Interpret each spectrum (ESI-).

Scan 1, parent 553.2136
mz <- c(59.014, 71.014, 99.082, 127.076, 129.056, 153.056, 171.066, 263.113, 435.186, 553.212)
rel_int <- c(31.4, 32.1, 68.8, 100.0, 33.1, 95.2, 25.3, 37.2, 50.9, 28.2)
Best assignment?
C23H37O15-; most likely C23H38O15 as [M-H]-. No structure assigned. CE 27.5.

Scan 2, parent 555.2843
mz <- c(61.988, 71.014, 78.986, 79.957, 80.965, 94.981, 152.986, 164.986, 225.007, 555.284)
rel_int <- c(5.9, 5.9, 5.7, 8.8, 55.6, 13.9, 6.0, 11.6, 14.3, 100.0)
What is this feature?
Ion formula C25H47O11S-; adduct and structure open. Class: Glycerolipids. CE 27.5.

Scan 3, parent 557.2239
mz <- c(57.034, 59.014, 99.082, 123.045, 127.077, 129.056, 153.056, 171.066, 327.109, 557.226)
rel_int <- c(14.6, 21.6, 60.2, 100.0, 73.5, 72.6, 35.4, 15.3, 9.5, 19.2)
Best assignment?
Best ion formula, uncertain: C26H37O13-. CE 27.5.

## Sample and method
Study organism: Bletilla striata
Mass spectrometer: Q Exactive
Dataset: Reference metabolome of Bletilla striata, several tissues, redundant spectra removed
